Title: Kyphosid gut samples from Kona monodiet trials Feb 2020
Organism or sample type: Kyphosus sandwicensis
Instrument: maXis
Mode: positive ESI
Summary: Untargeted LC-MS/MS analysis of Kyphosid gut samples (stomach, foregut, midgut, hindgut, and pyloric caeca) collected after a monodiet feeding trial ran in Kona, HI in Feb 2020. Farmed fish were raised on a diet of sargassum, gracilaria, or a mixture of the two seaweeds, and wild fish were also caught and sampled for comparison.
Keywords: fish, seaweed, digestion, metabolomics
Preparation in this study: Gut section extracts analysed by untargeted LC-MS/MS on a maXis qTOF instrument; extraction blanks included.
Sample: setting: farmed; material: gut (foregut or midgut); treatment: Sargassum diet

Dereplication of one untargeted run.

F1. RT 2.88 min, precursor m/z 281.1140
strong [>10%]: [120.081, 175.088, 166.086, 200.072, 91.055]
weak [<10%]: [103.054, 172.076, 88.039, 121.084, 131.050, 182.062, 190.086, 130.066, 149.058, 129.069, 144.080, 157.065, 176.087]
Neutral formula C13H16N2O5 ([M+H]+); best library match Asp-Phe, SMILES NC(CC(=O)O)C(=O)NC(Cc1ccccc1)C(=O)O. Class: Organic acids and derivatives > Carboxylic acids and derivatives.
Peak assignments: 88.039 C3H6NO2+; 91.055 C7H7+ benzyl/tropylium; 103.054 C8H7+; 120.081 C8H10N+ phenylalanine immonium; 130.066 C9H8N+; 131.050 C9H7O+; 144.080 C10H10N+; 157.065 C11H9O+; 166.086 C9H12NO2+; 172.076 C11H10NO+; 175.088 C10H11N2O+; 190.086 C11H12NO2+ (C2H5NO3 lost); 200.072 C12H10NO2+ (CH7NO3 lost)

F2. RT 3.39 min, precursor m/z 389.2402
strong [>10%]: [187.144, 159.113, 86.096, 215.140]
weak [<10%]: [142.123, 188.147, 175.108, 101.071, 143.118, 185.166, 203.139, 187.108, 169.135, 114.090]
C17H33N4O6+; most likely C17H32N4O6 as [M+H]+. No structure assigned. Estimated probability 0.99.
Peak assignments: 86.096 C5H12N+; 101.071 C4H9N2O+; 142.123 C8H16NO+; 143.118 C7H15N2O+; 159.113 C7H15N2O2+; 175.108 C7H15N2O3+; 185.166 C10H21N2O+; 187.108 C8H15N2O3+; 187.144 C9H19N2O2+; 203.139 C9H19N2O3+; 215.140 C10H19N2O3+

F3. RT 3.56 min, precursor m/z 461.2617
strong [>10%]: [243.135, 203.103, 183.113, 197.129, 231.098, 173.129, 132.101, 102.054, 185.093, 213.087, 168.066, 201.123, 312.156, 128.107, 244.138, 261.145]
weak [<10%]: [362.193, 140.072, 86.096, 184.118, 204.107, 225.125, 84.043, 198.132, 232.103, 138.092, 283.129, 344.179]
C20H37N4O8+; most likely C20H36N4O8 as [M+H]+. No structure assigned. Estimated probability 0.99.
Peak assignments: 86.096 C5H12N+; 102.054 C4H8NO2+; 128.107 C7H14NO+; 132.101 C6H14NO2+; 138.092 C8H12NO+; 140.072 C7H10NO2+; 168.066 C8H10NO3+; 173.129 C8H17N2O2+; 183.113 C9H15N2O2+; 185.093 C8H13N2O3+; 197.129 C10H17N2O2+; 201.123 C9H17N2O3+; 203.103 C8H15N2O4+; 213.087 C9H13N2O4+; 225.125 C11H17N2O3+; 231.098 C9H15N2O5+; 243.135 C11H19N2O4+; 261.145 C11H21N2O5+; 283.129 C13H19N2O5+; 312.156 C14H22N3O5+; 362.193 C15H28N3O7+ (C5H9NO lost)
Candidates for C20H36N4O8 [M+H]+, with the chance of each: 0.09 CC(C)CC(NC(=O)C(CCC(=O)O)NC(=O)C(NC(=O)C(N)C(C)C)C(C)O)C(=O)O (in silico); 0.06 CCC(C)C(NC(=O)C(CCC(=O)O)NC(=O)C(NC(=O)C(N)C(C)C)C(C)O)C(=O)O (in silico); 0.85 none of these

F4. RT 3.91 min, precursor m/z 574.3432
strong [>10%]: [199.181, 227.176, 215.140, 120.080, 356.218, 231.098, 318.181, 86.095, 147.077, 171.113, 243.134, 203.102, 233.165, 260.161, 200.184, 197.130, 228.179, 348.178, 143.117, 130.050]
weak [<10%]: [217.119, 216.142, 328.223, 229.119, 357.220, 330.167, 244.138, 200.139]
C26H48N5O9+; most likely C26H47N5O9 as [M+H]+. No structure assigned. Estimated probability 0.96.
Peak assignments: 86.095 C5H12N+; 120.080 C8H10N+; 130.050 C5H8NO3+; 143.117 C7H15N2O+; 147.077 C5H11N2O3+; 171.113 C8H15N2O2+; 197.130 C10H17N2O2+; 199.181 C11H23N2O+; 200.139 C9H18N3O2+; 203.102 C8H15N2O4+; 215.140 C10H19N2O3+; 217.119 C9H17N2O4+; 227.176 C12H23N2O2+; 229.119 C10H17N2O4+; 231.098 C9H15N2O5+; 233.165 C14H21N2O+; 243.134 C11H19N2O4+; 260.161 C11H22N3O4+; 318.181 C19H26O4+•; 328.223 C16H30N3O4+; 330.167 C14H24N3O6+; 356.218 C17H30N3O5+

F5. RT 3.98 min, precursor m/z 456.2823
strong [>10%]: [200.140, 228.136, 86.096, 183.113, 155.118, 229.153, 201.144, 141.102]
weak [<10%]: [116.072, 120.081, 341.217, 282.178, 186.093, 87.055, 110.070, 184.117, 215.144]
C21H38N5O6+; most likely C21H37N5O6 as [M+H]+. No structure assigned. Estimated probability 0.99.
Peak assignments: 86.096 C5H12N+; 116.072 C5H10NO2+; 120.081 C8H10N+; 141.102 C7H13N2O+; 155.118 C8H15N2O+; 183.113 C9H15N2O2+; 200.140 C9H18N3O2+; 282.178 C9H24N5O5+; 341.217 C16H29N4O4+
Candidates for C21H37N5O6 [M+H]+, with the chance of each: 0.05 CC(C)CC(NC(=O)C(N)CC(N)=O)C(=O)NC(CC(C)C)C(=O)N1CCCC1C(=O)O (in silico); 0.04 CCC(C)C(NC(=O)C(N)CC(N)=O)C(=O)NC(CC(C)C)C(=O)N1CCCC1C(=O)O (in silico); 0.03 CCC(C)C(NC(=O)C(CC(C)C)NC(=O)C(N)CC(N)=O)C(=O)N1CCCC1C(=O)O (in silico); 0.88 none of these

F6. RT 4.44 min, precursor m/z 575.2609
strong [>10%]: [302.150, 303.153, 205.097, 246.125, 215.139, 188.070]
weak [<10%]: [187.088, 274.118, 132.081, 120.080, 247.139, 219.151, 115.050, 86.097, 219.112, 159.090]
Composition C30H35N6O6+; not identified further. Class: Polypeptides. Estimated probability 0.98.
Peak assignments: 115.050 C4H7N2O2+; 120.080 C8H10N+; 132.081 C9H10N+; 187.088 C11H11N2O+; 188.070 C11H10NO2+; 205.097 C11H13N2O2+; 215.139 C10H19N2O3+; 219.151 C13H19N2O+; 247.139 C9H19N4O4+; 274.118 C14H16N3O3+; 302.150 C16H20N3O3+

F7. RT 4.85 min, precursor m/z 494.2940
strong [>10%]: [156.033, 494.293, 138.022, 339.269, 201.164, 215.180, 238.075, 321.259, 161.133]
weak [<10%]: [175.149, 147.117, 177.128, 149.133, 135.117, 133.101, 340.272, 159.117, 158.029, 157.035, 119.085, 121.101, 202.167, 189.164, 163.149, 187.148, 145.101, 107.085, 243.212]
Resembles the [M+H-2H2O]+ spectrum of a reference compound (CC(CCC(=O)NC(CCS(=O)(=O)O)C(=O)O)C1CCC2C3C(O)CC4CC(O)CCC4(C)C3CCC12C, m/z 522.2884); the precursor differs by -CO. (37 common, 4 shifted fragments) Ion formula C27H44NO5S+.
Peak assignments: 107.085 C8H11+; 121.101 C9H13+; 133.101 C10H13+; 135.117 C10H15+; 138.022 C3H8NO3S+; 145.101 C11H13+; 147.117 C11H15+; 149.133 C11H17+; 156.033 C3H10NO4S+; 159.117 C12H15+; 161.133 C12H17+; 175.149 C13H19+; 177.128 C12H17O+; 187.148 C14H19+; 189.164 C14H21+; 201.164 C15H21+; 215.180 C16H23+; 238.075 C8H16NO5S+; 243.212 C18H27+; 321.259 C24H33+; 339.269 C24H35O+; 494.293 C27H44NO5S+ (precursor)

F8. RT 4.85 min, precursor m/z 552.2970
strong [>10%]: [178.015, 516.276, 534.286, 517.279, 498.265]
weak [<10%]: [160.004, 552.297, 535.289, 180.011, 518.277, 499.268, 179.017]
Level 3: related to the [M+Na]+ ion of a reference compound, CC(CCC(=O)NC(CCS(=O)(=O)O)C(=O)O)C1CCC2C3C(O)CC4CC(O)CCC4(C)C3CCC12C, with -CO (-27.9949 Da). (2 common, 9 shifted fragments) So [M+Na]+ of C27H47NO7S.
Peak assignments: 534.286 C27H45NNaO6S+ (H2O lost); 552.297 C27H47NNaO7S+ (precursor)

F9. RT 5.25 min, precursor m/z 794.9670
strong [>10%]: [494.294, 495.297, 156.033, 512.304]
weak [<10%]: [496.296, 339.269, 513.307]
Not annotated.

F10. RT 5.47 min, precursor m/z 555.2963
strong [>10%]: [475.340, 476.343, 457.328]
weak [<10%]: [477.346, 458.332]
C27H48NaO8S+; most likely C27H48O8S as [M+Na]+. No structure assigned. Class: Steroids and steroid derivatives. Estimated probability 1.00.
Peak assignments: 457.328 C27H46NaO4+ (H2O4S lost); 475.340 C27H48NaO5+ (SO3 lost)

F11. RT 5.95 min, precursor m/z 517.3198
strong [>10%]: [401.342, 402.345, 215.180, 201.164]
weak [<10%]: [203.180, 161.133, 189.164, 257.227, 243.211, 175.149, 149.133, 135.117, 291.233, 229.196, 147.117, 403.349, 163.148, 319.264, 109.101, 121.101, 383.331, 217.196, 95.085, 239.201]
C27H49O7S+; most likely C27H48O7S as [M+H]+. No structure assigned. Class: Steroids and steroid derivatives. Estimated probability 0.94.
Peak assignments: 135.117 C10H15+; 147.117 C11H15+; 149.133 C11H17+; 161.133 C12H17+; 163.148 C12H19+; 175.149 C13H19+; 189.164 C14H21+; 201.164 C15H21+; 203.180 C15H23+; 215.180 C16H23+; 229.196 C17H25+; 243.211 C18H27+; 257.227 C19H29+; 291.233 C19H31O2+; 319.264 C21H35O2+; 401.342 C24H49O2S+
Candidates for C27H48O7S [M+H]+, with the chance of each: 0.07 CC(CO)CCCC(C)C1CCC2C3C(O)CC4C(O)C(OS(=O)(=O)O)CCC4(C)C3CCC12C; 0.07 CC(CCCC(CO)COS(=O)(=O)O)C1CCC2C3C(O)CC4CC(O)CCC4(C)C3CCC12C (in silico); 0.05 CC(CCCC(C)C1CCC2C3C(O)CC4C(O)C(O)CCC4(C)C3CCC12C)COS(=O)(=O)O; 0.81 none of these

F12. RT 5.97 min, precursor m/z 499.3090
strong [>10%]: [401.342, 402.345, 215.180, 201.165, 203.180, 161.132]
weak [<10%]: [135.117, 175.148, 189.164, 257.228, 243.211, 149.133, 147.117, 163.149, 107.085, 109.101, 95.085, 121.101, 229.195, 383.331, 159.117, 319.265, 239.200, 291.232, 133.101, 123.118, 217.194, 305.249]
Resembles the [M+H-2H2O]+ spectrum of CARP toxin (CC(CCCC(CO)COS(=O)(=O)O)C1CCC2C3C(O)CC4CC(O)CCC4(C)C3CC(O)C12C, m/z 497.2931); the precursor differs by +H2. (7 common, 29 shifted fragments) Ion formula C27H47O6S+. Reads as two more hydrogens (a reduced form). The link is tentative.
Peak assignments: 95.085 C7H11+; 107.085 C8H11+; 109.101 C8H13+; 121.101 C9H13+; 123.118 C9H15+; 133.101 C10H13+; 135.117 C10H15+; 147.117 C11H15+; 149.133 C11H17+; 159.117 C12H15+; 161.132 C12H17+; 163.149 C12H19+; 175.148 C13H19+; 189.164 C14H21+; 201.165 C15H21+; 203.180 C15H23+; 215.180 C16H23+; 217.194 C16H25+; 229.195 C17H25+; 243.211 C18H27+; 257.228 C19H29+; 291.232 C19H31O2+; 401.342 C27H45O2+ (H2O4S lost)

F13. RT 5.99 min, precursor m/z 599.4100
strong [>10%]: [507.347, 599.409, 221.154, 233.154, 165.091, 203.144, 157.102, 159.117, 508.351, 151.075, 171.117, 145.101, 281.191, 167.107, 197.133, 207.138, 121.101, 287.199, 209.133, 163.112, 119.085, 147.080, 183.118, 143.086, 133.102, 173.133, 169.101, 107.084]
Composition C40H55O4+; not identified further. Class: Prenol lipids. Estimated probability 0.95.
Peak assignments: 119.085 C9H11+; 121.101 C9H13+; 133.102 C10H13+; 143.086 C11H11+; 145.101 C11H13+; 147.080 C10H11O+; 151.075 C9H11O2+; 157.102 C12H13+; 159.117 C12H15+; 163.112 C11H15O+; 165.091 C10H13O2+; 167.107 C10H15O2+; 169.101 C13H13+; 171.117 C13H15+; 173.133 C13H17+; 183.118 C14H15+; 197.133 C15H17+; 203.144 C14H19O+; 207.138 C13H19O2+; 209.133 C16H17+; 221.154 C14H21O2+; 233.154 C15H21O2+; 281.191 C20H25O+; 287.199 C19H27O2+; 507.347 C33H47O4+ (C7H8 lost); 599.409 C40H55O4+ (precursor)

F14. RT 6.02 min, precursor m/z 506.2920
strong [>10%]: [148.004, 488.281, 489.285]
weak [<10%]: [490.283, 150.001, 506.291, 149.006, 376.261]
C26H45NNaO5S+; most likely C26H45NO5S as [M+Na]+. No structure assigned. Class: Steroids and steroid derivatives. Estimated probability 1.00.
Peak assignments: 150.001 C7H4NOS+; 488.281 C26H43NNaO4S+ (H2O lost); 506.291 C26H45NNaO5S+ (precursor)
Candidates for C26H45NO5S [M+Na]+, with the chance of each: 0.08 CC(CCC(=O)NCCS(=O)(=O)O)C1CCC2C3C(O)CC4CCCCC4(C)C3CCC12C; 0.04 CC(CCC(=O)NCCS(=O)(=O)O)C1CCC2C3CCC4CC(O)CCC4(C)C3CC(C)C12; 0.88 none of these

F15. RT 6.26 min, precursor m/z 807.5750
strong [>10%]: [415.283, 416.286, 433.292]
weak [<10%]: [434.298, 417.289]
Composition C48H80NaO8+; not identified further. Class: Steroids and steroid derivatives. Estimated probability 0.97.

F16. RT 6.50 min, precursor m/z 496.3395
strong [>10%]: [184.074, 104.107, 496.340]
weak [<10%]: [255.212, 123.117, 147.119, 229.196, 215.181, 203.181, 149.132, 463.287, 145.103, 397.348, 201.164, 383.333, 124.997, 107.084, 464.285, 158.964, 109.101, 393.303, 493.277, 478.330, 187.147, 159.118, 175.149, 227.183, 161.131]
Lipid: LPC 16:0 (C24H50NO7P, [M+H]+).
Peak assignments: 104.107 C5H14NO+; 109.101 C8H13+; 123.117 C9H15+; 149.132 C11H17+; 159.118 C12H15+; 161.131 C12H17+; 175.149 C13H19+; 184.074 C5H15NO4P+; 187.147 C14H19+; 201.164 C15H21+; 203.181 C15H23+; 215.181 C16H23+; 229.196 C17H25+; 255.212 C19H27+; 393.303 C24H41O4+; 478.330 C24H49NO6P+ (H2O lost); 496.340 C24H51NO7P+ (precursor)

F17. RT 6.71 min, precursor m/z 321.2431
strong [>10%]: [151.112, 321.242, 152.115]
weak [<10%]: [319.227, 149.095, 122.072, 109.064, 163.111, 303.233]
Composition C20H33O3+; not identified further. Estimated probability 0.99.
Peak assignments: 149.095 C10H13O+; 151.112 C10H15O+; 321.242 C20H33O3+ (precursor)

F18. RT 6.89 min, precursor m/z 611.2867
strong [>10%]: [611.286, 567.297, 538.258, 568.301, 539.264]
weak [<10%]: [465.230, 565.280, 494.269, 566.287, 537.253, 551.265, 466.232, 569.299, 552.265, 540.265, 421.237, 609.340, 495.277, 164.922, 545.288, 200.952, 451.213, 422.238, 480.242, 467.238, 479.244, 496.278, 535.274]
C35H39N4O6+; most likely C35H38N4O6 as [M+H]+. No structure assigned. Class: Tetrapyrroles and derivatives. Estimated probability 0.96.
Peak assignments: 465.230 C29H29N4O2+; 480.242 C34H30N3+; 537.253 C32H33N4O4+ (C3H6O2 lost); 538.258 C34H36NO5+ (CH3N3O lost); 551.265 C33H35N4O4+ (C2H4O2 lost); 565.280 C34H37N4O4+ (CH2O2 lost); 566.287 C34H38N4O4+•; 567.297 C34H39N4O4+ (CO2 lost); 611.286 C35H39N4O6+ (precursor)

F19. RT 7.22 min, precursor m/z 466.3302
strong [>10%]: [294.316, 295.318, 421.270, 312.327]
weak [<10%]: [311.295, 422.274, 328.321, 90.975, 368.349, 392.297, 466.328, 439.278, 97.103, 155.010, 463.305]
C23H49NO6P+; most likely C23H48NO6P as [M+H]+. No structure assigned. Class: Glycerophospholipids. Estimated probability 0.94.
Peak assignments: 155.010 C3H8O5P+; 294.316 C20H40N+; 311.295 C20H39O2+; 312.327 C20H42NO+; 328.321 C20H42NO2+; 421.270 C21H42O6P+ (C2H7N lost); 466.328 C23H49NO6P+ (precursor)
Candidates for C23H48NO6P [M+H]+, with the chance of each: 0.09 CCCCCCCCC=CCCCCCCCCNCCOP(=O)(O)OCC(O)CO (in silico); 0.91 none of these

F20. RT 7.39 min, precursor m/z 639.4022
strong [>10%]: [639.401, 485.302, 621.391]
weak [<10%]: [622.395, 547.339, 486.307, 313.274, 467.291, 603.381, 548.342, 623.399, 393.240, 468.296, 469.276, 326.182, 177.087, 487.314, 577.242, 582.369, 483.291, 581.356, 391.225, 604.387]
C40H56NaO5+; most likely C40H56O5 as [M+Na]+. No structure assigned. Class: Prenol lipids. Estimated probability 0.99.
Peak assignments: 313.274 C19H37O3+; 467.291 C31H40NaO2+; 469.276 C32H37O3+; 581.356 C37H50NaO4+ (C3H6O lost); 621.391 C40H54NaO4+ (H2O lost); 639.401 C40H56NaO5+ (precursor)
Candidates for C40H56O5 [M+Na]+, with the chance of each: 0.29 Fucoxanthinol, CC(C=C=C1C(C)(C)CC(O)CC1(C)O)=CC=CC(C)=CC=CC=C(C)C=CC=C(C)C(=O)CC12OC1(C)CC(O)CC2(C)C; 0.03 Allenicmytiloxanthin, CC(C=C=C1C(C)(C)CC(O)CC1(C)O)=CC=CC(C)=CC=CC=C(C)C=CC=C(C)C(O)=CC(=O)C1(C)CC(O)CC1(C)C; 0.68 none of these

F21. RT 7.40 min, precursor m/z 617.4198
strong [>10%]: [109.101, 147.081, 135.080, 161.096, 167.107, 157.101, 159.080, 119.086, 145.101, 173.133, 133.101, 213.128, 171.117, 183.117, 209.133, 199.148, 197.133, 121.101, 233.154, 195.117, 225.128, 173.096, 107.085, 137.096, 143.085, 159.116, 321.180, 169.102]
C40H57O5+; most likely C40H56O5 as [M+H]+. No structure assigned. Class: Prenol lipids. Estimated probability 0.94.
Peak assignments: 107.085 C8H11+; 109.101 C8H13+; 119.086 C9H11+; 121.101 C9H13+; 133.101 C10H13+; 135.080 C9H11O+; 137.096 C9H13O+; 143.085 C11H11+; 145.101 C11H13+; 147.081 C10H11O+; 157.101 C12H13+; 159.080 C11H11O+; 159.116 C12H15+; 161.096 C11H13O+; 167.107 C10H15O2+; 169.102 C13H13+; 171.117 C13H15+; 173.096 C12H13O+; 173.133 C13H17+; 183.117 C14H15+; 195.117 C15H15+; 197.133 C15H17+; 199.148 C15H19+; 209.133 C16H17+; 213.128 C15H17O+; 225.128 C16H17O+; 233.154 C15H21O2+
Candidates for C40H56O5 [M+H]+, with the chance of each: 0.44 Fucoxanthinol, CC(C=C=C1C(C)(C)CC(O)CC1(C)O)=CC=CC(C)=CC=CC=C(C)C=CC=C(C)C(=O)CC12OC1(C)CC(O)CC2(C)C; 0.05 Allenicmytiloxanthin, CC(C=C=C1C(C)(C)CC(O)CC1(C)O)=CC=CC(C)=CC=CC=C(C)C=CC=C(C)C(O)=CC(=O)C1(C)CC(O)CC1(C)C; 0.05 CC(C=CC=C(C)C=CC12OC1(C)CC(O)CC2(C)C)=CC=CC=C(C)C=CC=C(C=C=C1C(C)(C)CC(O)CC1(C)O)CO; 0.46 none of these

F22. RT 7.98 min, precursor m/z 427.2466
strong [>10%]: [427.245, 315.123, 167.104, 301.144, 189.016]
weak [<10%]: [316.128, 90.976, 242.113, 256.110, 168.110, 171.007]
C24H36NaO5+; most likely C24H36O5 as [M+Na]+. No structure assigned. Class: Benzene and substituted derivatives. Estimated probability 0.95.
Peak assignments: 167.104 C8H16NaO2+; 189.016 C8H6NaO4+; 301.144 C18H21O4+; 315.123 C16H20NaO5+; 427.245 C24H36NaO5+ (precursor)
Candidates for C24H36O5 [M+Na]+, with the chance of each: 0.08 CCCCC(CC)COC(=O)c1ccccc1C(=O)OCC(CC)CCC(C)=O (in silico); 0.05 2-O-octanoyl 1-O-octyl benzene-1,2-dicarboxylate, CCCCCCCCOC(=O)c1ccccc1C(=O)OC(=O)CCCCCCC; 0.87 none of these

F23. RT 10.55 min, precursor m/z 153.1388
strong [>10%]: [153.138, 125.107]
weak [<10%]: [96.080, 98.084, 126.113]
Composition C9H17N2+; not identified further. Class: Azepanes. Estimated probability 1.00.
Peak assignments: 96.080 C6H10N+ (C3H7N lost); 125.107 C7H13N2+ (C2H4 lost); 153.138 C9H17N2+ (precursor)

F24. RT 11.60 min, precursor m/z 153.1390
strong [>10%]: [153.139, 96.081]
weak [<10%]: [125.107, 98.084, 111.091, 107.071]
Composition C9H17N2+; not identified further. Class: Azepanes. Estimated probability 1.00.
Peak assignments: 96.081 C6H10N+ (C3H7N lost); 111.091 C6H11N2+ (C3H6 lost); 125.107 C7H13N2+ (C2H4 lost); 153.139 C9H17N2+ (precursor)
